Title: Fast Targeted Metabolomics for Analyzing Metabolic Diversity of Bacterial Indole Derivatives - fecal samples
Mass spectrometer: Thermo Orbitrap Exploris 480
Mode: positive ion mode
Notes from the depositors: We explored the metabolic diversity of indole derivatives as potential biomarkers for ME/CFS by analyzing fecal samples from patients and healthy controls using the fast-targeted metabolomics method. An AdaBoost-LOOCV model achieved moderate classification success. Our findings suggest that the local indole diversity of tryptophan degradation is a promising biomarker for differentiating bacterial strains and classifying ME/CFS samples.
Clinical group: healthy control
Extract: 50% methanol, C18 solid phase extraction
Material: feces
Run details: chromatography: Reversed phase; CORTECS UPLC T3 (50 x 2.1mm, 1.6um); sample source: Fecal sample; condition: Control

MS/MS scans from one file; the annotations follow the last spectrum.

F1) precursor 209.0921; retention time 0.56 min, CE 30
209.0929  314 [C10H13N2O3+ precursor]; 192.1031  23; 192.0663  44 [C10H10NO3+ (loss of NH3)]; 191.1179  54; 191.0821  108 [C10H11N2O2+ (loss of H2O)]; 186.0620  26; 181.1344  23; 181.1091  26; 181.0978  116 [C9H13N2O2+ (loss of CO)]; 179.0822  23;
177.0557  103; 164.1188  36; 164.0712  37; 163.0955  37; 163.0872  25; 149.0796  47; 149.0721  22; 149.0603  42 [C9H9O2+ (loss of CH4N2O)]; 146.0609  24; 139.0507  29;
137.1082  24; 136.0767  22; 132.0486  234; 123.0924  854 [C7H11N2+ (loss of C3H2O3)]; 123.0641  165; 122.0608  103 [C7H8NO+ (loss of C3H5NO2)]; 121.0652  26; 114.0919  21; 110.0720  78; 94.0655  43 [C6H8N+];
87.0446  999 [C4H7O2+]; 86.0968  42; 84.0813  50 [C5H10N+]; 84.0448  58 [C4H6NO+]; 72.0812  25; 70.0656  196 [C4H8N+]
F2) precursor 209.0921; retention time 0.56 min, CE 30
209.0928  316 [C10H13N2O3+ precursor]; 192.0664  27; 191.1191  29; 191.0822  97 [C10H11N2O2+ (loss of H2O)]; 191.0710  29; 186.0616  32; 181.1089  29; 181.0980  121 [C9H13N2O2+ (loss of CO)]; 181.0875  20; 179.0819  32;
177.0557  94; 164.1193  47; 164.0712  27; 163.1123  25; 163.0956  30; 163.0872  28; 149.0798  37; 149.0606  47 [C9H9O2+ (loss of CH4N2O)]; 148.1126  20; 139.0508  28;
132.0485  243; 123.0924  836 [C7H11N2+ (loss of C3H2O3)]; 123.0640  171; 122.0608  95 [C7H8NO+ (loss of C3H5NO2)]; 121.0652  29; 114.0919  24; 110.0720  84; 100.0760  29; 98.0606  18; 94.0654  34;
87.0445  999 [C4H7O2+]; 86.0969  22; 84.0810  44 [C5H10N+]; 84.0448  49 [C4H6NO+]; 72.0811  32; 70.0656  200 [C4H8N+]
F3) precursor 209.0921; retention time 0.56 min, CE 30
209.0929  395 [C10H13N2O3+ precursor]; 192.0666  23; 191.1190  29; 191.0823  127 [C10H11N2O2+ (loss of H2O)]; 191.0719  22; 186.0618  45; 181.1345  25; 181.1082  23; 181.0979  108 [C9H13N2O2+ (loss of CO)]; 177.0557  100;
164.1191  57; 164.0713  30; 163.0955  43; 163.0872  47 [C9H11N2O+ (loss of CH2O2)]; 163.0763  23; 153.0556  23; 149.0797  47; 149.0602  27; 139.0508  32; 137.1079  30;
132.0485  348; 123.0924  858 [C7H11N2+ (loss of C3H2O3)]; 123.0641  204; 122.0609  95 [C7H8NO+ (loss of C3H5NO2)]; 121.0655  24; 110.0720  78; 100.0761  24; 98.0605  24; 94.0656  30; 87.0446  999 [C4H7O2+];
86.0967  24; 84.0813  54 [C5H10N+]; 84.0450  75 [C4H6NO+]; 72.0811  29; 70.0656  188 [C4H8N+]; 59.0494  24
F4) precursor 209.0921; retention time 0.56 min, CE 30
209.0928  470 [C10H13N2O3+ precursor]; 192.0771  23; 192.0665  28; 191.1184  36; 191.0820  158 [C10H11N2O2+ (loss of H2O)]; 186.0618  52; 181.1343  27; 181.1087  38; 181.0978  162 [C9H13N2O2+ (loss of CO)]; 177.0556  162;
164.1190  49; 164.0710  56 [C9H10NO2+ (loss of CH3NO)]; 163.0956  52; 163.0871  39; 163.0759  29; 149.0796  56; 149.0717  23; 149.0601  54 [C9H9O2+ (loss of CH4N2O)]; 139.0509  24; 137.1076  48 [C8H13N2+ (loss of C2O3)];
136.0872  24; 132.0485  429; 123.0924  909 [C7H11N2+ (loss of C3H2O3)]; 123.0640  184; 122.0607  109 [C7H8NO+ (loss of C3H5NO2)]; 121.0652  43 [C8H9O+ (loss of C2H4N2O2)]; 110.0719  90; 110.0604  24; 100.0761  28; 98.0605  24;
94.0653  38; 87.0445  999 [C4H7O2+]; 86.0968  35; 84.0812  70 [C5H10N+]; 84.0446  43 [C4H6NO+]; 70.0655  250 [C4H8N+]
F5) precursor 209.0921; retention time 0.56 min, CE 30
209.0928  481 [C10H13N2O3+ precursor]; 192.1026  30; 192.0663  31; 191.1181  41; 191.0923  31; 191.0823  210 [C10H11N2O2+ (loss of H2O)]; 191.0712  30; 186.0617  57; 181.1346  30; 181.1088  44;
181.0978  135 [C9H13N2O2+ (loss of CO)]; 177.0557  132; 164.1188  69; 164.0714  41 [C9H10NO2+ (loss of CH3NO)]; 163.0953  45; 163.0871  48 [C9H11N2O+ (loss of CH2O2)]; 163.0763  24; 149.0796  56; 149.0600  52 [C9H9O2+ (loss of CH4N2O)]; 137.1079  40 [C8H13N2+ (loss of C2O3)];
136.0874  26; 136.0767  29; 132.0485  511; 123.0923  836 [C7H11N2+ (loss of C3H2O3)]; 123.0640  229; 122.0606  145 [C7H8NO+ (loss of C3H5NO2)]; 121.0650  41 [C8H9O+ (loss of C2H4N2O2)]; 114.0918  30; 110.0718  119; 100.0763  26;
94.0653  36; 87.0445  999 [C4H7O2+]; 86.0966  37; 84.0812  65 [C5H10N+]; 84.0449  78 [C4H6NO+]; 70.0655  255 [C4H8N+]
F6) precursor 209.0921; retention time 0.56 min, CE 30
209.0928  612 [C10H13N2O3+ precursor]; 192.0663  40 [C10H10NO3+ (loss of NH3)]; 191.1185  43; 191.0821  236 [C10H11N2O2+ (loss of H2O)]; 191.0710  54; 186.0621  62; 181.1344  36; 181.1088  64; 181.0977  170 [C9H13N2O2+ (loss of CO)]; 179.0823  29;
177.0556  163; 164.1186  54; 164.0714  39; 163.0954  73; 163.0871  66 [C9H11N2O+ (loss of CH2O2)]; 163.0761  31; 150.0554  29; 149.0798  69; 149.0601  48 [C9H9O2+ (loss of CH4N2O)]; 137.1081  32;
135.0446  28; 132.0485  625; 123.0923  963 [C7H11N2+ (loss of C3H2O3)]; 123.0641  239; 122.0607  152 [C7H8NO+ (loss of C3H5NO2)]; 121.0652  30; 110.0719  133; 110.0238  26; 100.0760  28; 94.0655  50 [C6H8N+];
93.0704  30; 87.0445  999 [C4H7O2+]; 86.0969  33; 84.0811  48 [C5H10N+]; 84.0448  88 [C4H6NO+]; 70.0655  246 [C4H8N+]
F7) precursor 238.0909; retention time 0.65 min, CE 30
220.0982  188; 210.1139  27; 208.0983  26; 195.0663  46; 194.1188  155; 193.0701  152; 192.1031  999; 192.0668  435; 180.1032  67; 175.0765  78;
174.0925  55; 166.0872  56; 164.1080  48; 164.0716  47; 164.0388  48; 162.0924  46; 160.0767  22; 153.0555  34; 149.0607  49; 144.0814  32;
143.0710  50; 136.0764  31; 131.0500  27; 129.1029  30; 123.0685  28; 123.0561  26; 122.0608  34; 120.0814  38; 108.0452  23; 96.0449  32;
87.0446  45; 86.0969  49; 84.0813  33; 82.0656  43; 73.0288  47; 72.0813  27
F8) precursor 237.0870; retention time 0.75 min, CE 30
237.0866  355 [C11H13N2O4+ precursor]; 220.0618  164 [C11H10NO4+ (loss of NH3)]; 219.1140  103; 219.0770  45; 202.0512  319 [C11H8NO3+ (loss of H2O + NH3)]; 195.1139  93; 192.0667  891 [C10H10NO3+ (loss of CH3NO)]; 191.1191  112; 191.0823  85 [C10H11N2O2+ (loss of CH2O2)]; 178.0875  84;
175.1242  90; 175.0879  52; 174.0560  580 [C10H8NO2+ (loss of CH5NO2)]; 165.0558  50; 164.0717  395 [C9H10NO2+ (loss of C2H3NO2)]; 163.1241  78; 163.0876  67 [C9H11N2O+ (loss of C2H2O3)]; 152.0715  53; 150.0556  229 [C8H8NO2+ (loss of C3H5NO2)]; 148.1132  53;
146.0610  590 [C9H8NO+ (loss of C2H5NO3)]; 140.0691  140; 140.0325  44; 138.0533  212; 136.0765  999 [C8H10NO+]; 134.0609  144; 132.0817  80; 120.0814  57; 120.0452  58 [C7H6NO+]; 94.0657  340 [C6H8N+];
87.0446  44; 86.0970  50; 84.0813  66 [C5H10N+]; 81.0340  801; 74.0240  47 [C2H4NO2+]; 72.0813  89

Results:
F1 (209.0921): Ion formula C10H13N2O3+; adduct and structure open.
F2 (209.0921): Ion formula C10H13N2O3+; adduct and structure open.
F3 (209.0921): Ion formula C10H13N2O3+; adduct and structure open.
F4 (209.0921): Ion formula C10H13N2O3+; adduct and structure open.
F5 (209.0921): Ion formula C10H13N2O3+; adduct and structure open.
F6 (209.0921): Ion formula C10H13N2O3+; adduct and structure open.
F7 (238.0909): Unknown.
F8 (237.0870): Tentative: Formylkynurenine (C11H12N2O4, [M+H]+), NC(CC(=O)c1ccccc1NC=O)C(=O)O, or a close isomer.
